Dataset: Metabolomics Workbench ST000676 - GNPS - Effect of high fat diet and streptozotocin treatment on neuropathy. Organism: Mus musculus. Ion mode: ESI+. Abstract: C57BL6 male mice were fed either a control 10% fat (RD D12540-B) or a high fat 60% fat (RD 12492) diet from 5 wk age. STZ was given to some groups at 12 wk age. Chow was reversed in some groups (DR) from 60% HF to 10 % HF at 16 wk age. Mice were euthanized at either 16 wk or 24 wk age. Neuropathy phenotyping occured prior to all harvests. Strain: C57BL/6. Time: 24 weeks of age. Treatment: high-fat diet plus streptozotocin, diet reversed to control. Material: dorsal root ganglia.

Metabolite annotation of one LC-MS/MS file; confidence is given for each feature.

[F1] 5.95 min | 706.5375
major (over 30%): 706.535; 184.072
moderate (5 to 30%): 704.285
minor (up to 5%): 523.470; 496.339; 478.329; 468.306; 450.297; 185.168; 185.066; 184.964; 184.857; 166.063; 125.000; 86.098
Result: [M+H]+ of PC 30:0, C38H76NO8P (rule-based lipid annotation).
Fragment ions: 706.535: precursor; 523.470: C33H63O4+; 496.339: C24H51NO7P+; 468.306: C22H47NO7P+; 184.072: C5H15NO4P+; 125.000: C2H6O4P+

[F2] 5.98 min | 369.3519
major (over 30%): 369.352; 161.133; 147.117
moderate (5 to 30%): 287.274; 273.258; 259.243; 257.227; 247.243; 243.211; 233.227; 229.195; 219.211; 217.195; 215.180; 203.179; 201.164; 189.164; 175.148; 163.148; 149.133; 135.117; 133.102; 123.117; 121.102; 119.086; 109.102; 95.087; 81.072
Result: Ion formula C27H45+; adduct and structure open. Class: Steroids and steroid derivatives.
Fragment ions: 369.352: precursor; 287.274: C21H35+ loss of C6H10; 273.258: C20H33+ loss of C7H12; 259.243: C19H31+; 257.227: C19H29+; 247.243: C18H31+; 243.211: C18H27+; 233.227: C17H29+; 229.195: C17H25+; 219.211: C16H27+; 217.195: C16H25+; 215.180: C16H23+; 203.179: C15H23+; 201.164: C15H21+; 189.164: C14H21+; 175.148: C13H19+; 163.148: C12H19+; 161.133: C12H17+; 149.133: C11H17+; 147.117: C11H15+; 135.117: C10H15+; 133.102: C10H13+; 123.117: C9H15+; 121.102: C9H13+; 119.086: C9H11+; 109.102: C8H13+

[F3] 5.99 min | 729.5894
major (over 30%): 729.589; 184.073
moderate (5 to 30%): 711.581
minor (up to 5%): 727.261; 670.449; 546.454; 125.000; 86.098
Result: Fragments are those of a sphingomyelin. Mass fits SM 36:2;O2, C41H81N2O6P, as [M+H]+.
Fragment ions: 729.589: precursor; 711.581: C41H80N2O5P+ loss of H2O; 184.073: C5H15NO4P+; 125.000: C2H6O4P+

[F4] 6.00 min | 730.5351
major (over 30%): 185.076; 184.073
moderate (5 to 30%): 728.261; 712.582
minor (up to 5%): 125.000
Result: Fragments are those of a phosphatidylcholine. Mass fits PC 32:2, C40H76NO8P, as [M+H]+.
Fragment ions: 184.073: C5H15NO4P+; 125.000: C2H6O4P+

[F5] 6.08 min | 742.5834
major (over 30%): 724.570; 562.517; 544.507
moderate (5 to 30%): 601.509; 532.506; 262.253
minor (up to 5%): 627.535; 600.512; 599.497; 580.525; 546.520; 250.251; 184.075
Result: C42H80NO9+; most likely C42H79NO9 as [M+H]+. No structure assigned. Class: Sphingolipids.
Fragment ions: 724.570: C42H78NO8+ loss of H2O; 562.517: C36H68NO3+; 262.253: C18H32N+

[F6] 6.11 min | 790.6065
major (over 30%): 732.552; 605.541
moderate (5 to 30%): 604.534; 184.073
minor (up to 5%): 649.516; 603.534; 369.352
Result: Not annotated.

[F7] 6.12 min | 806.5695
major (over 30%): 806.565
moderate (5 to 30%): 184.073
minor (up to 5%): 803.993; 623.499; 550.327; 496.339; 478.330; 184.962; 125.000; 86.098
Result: Lipid: PC 38:6 (C46H80NO8P, [M+H]+).
Fragment ions: 806.565: precursor; 496.339: C24H51NO7P+; 184.073: C5H15NO4P+; 125.000: C2H6O4P+

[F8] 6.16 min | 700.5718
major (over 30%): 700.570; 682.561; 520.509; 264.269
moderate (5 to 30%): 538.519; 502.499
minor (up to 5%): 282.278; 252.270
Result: Head-group and chain ions give hexosylceramide: HexCer 18:1;O2/16:0, C40H77NO8, [M+H]+.
Fragment ions: 700.570: precursor; 682.561: C40H76NO7+ loss of H2O; 538.519: C34H68NO3+; 520.509: C34H66NO2+; 502.499: C34H64NO+; 264.269: C18H34N+

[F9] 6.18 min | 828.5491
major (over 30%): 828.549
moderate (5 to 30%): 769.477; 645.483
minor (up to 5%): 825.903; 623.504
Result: C46H80NNaO8P+; most likely C46H80NO8P as [M+Na]+. No structure assigned. Class: Glycerophospholipids.
Fragment ions: 828.549: precursor; 769.477: C43H71NaO8P+ loss of C3H9N

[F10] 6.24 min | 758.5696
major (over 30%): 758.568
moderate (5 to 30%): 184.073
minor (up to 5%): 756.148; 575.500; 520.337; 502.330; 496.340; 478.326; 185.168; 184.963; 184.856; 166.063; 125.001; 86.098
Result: Level 3: PC 34:2 | C42H80NO8P | [M+H]+.
Fragment ions: 758.568: precursor; 496.340: C24H51NO7P+; 184.073: C5H15NO4P+; 125.001: C2H6O4P+

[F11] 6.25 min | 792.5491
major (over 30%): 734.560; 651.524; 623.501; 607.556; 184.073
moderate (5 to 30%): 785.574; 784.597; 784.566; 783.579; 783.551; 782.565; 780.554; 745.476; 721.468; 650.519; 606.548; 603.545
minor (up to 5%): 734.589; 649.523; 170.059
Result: Formula only (level 4): ion C45H79NO8P+; adduct uncertain.
Fragment ions: 649.523: C43H69O4+; 606.548: C38H72NO4+; 184.073: C5H15NO4P+; 170.059: C11H8NO+

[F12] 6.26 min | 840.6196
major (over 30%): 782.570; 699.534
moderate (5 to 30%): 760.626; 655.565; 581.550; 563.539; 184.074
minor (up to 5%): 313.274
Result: Not annotated.

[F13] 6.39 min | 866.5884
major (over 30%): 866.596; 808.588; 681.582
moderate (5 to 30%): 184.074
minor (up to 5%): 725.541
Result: Fragments are those of a phosphatidylserine. Mass fits PS 42:5, C48H84NO10P, as [M+H]+.
Fragment ions: 866.596: precursor; 808.588: C46H83NO8P+ loss of C2H2O2

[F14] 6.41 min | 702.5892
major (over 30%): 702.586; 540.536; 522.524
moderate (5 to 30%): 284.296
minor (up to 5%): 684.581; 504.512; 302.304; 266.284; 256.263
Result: [M+H]+ of C40H79NO8. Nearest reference: HexCer 34:0;O2; the fit is partial. Sum composition; the individual chains are not resolved. Belongs to hexosylceramide.
Fragment ions: 702.586: precursor; 540.536: C34H70NO3+; 522.524: C34H68NO2+; 504.512: C34H66NO+; 284.296: C18H38NO+; 266.284: C18H36N+; 256.263: C16H34NO+

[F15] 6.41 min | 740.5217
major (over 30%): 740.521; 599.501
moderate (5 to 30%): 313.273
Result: Ion formula C41H75NO8P+; adduct and structure open. Class: Glycerophospholipids.
Fragment ions: 740.521: precursor; 599.501: C39H67O4+; 313.273: C19H37O3+

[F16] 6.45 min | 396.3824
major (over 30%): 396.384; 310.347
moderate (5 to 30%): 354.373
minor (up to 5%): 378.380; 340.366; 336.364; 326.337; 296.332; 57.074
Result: Ion formula C25H50NO2+; adduct and structure open.
Fragment ions: 396.384: precursor; 354.373: C23H48NO+ loss of C2H2O; 336.364: C23H46N+ loss of C2H4O2; 310.347: C21H44N+ loss of C4H6O2

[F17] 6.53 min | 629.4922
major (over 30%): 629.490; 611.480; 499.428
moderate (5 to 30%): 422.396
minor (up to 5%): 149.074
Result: C35H69N2O5S+; most likely C35H68N2O5S as [M+H]+. No structure assigned.
Possible structures for C35H68N2O5S [M+H]+ (probability): 0.11 CCCCCCCCCCCCCCCCCCCCCCCC(=O)SCCNC(=O)CCNC(=O)C(O)C(C)(C)CO (in silico); 0.89 none of these
Fragment ions: 629.490: precursor; 611.480: C35H67N2O4S+ loss of H2O; 149.074: C5H13N2OS+

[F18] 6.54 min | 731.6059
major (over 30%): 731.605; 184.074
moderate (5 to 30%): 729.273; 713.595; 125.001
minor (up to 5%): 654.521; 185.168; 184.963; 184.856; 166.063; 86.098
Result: [M+H]+ of SM 36:1;O2, C41H83N2O6P (rule-based lipid annotation). Only the total of carbons and double bonds is known.
Fragment ions: 731.605: precursor; 713.595: C41H82N2O5P+ loss of H2O; 184.074: C5H15NO4P+; 125.001: C2H6O4P+

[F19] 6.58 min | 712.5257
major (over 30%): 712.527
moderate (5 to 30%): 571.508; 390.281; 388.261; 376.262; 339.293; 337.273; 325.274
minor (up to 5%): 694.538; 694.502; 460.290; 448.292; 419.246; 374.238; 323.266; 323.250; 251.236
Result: C40H75NO7P+; most likely C40H74NO7P as [M+H]+. No structure assigned. Class: Glycerophospholipids.
Fragment ions: 712.527: precursor; 571.508: C38H67O3+; 390.281: C27H36NO+; 388.261: C20H39NO4P+; 339.293: C24H37N+•; 337.273: C21H37O3+; 325.274: C20H37O3+

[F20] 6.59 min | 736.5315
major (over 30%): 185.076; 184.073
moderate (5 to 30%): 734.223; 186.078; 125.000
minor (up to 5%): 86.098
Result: Level 3: PC O-34:6 | C42H74NO7P | [M+H]+.
Fragment ions: 184.073: C5H15NO4P+; 125.000: C2H6O4P+

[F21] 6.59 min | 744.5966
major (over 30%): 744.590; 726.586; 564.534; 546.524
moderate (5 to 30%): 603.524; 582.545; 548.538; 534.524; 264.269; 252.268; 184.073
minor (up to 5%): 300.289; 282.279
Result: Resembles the [M+H]+ spectrum of HexCer 35:1;O2 (m/z 714.5878); the precursor differs by +CH2O. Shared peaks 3, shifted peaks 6. So [M+H]+ of C42H81NO9. Treat the relationship as a lead only.
Fragment ions: 726.586: C42H80NO8+ loss of H2O; 564.534: C36H70NO3+; 548.538: C36H70NO2+; 546.524: C36H68NO2+; 534.524: C35H68NO2+; 300.289: C18H38NO2+; 282.279: C18H36NO+; 264.269: C18H34N+; 252.268: C17H34N+

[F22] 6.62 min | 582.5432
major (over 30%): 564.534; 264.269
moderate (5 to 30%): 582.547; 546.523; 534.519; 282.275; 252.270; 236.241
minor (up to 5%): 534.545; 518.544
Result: [M+H]+ of Cer 36:1;O3, C36H71NO4.
Fragment ions: 582.547: precursor; 564.534: C36H70NO3+ loss of H2O; 546.523: C36H68NO2+ loss of 2 H2O; 264.269: C18H34N+; 252.270: C17H34N+
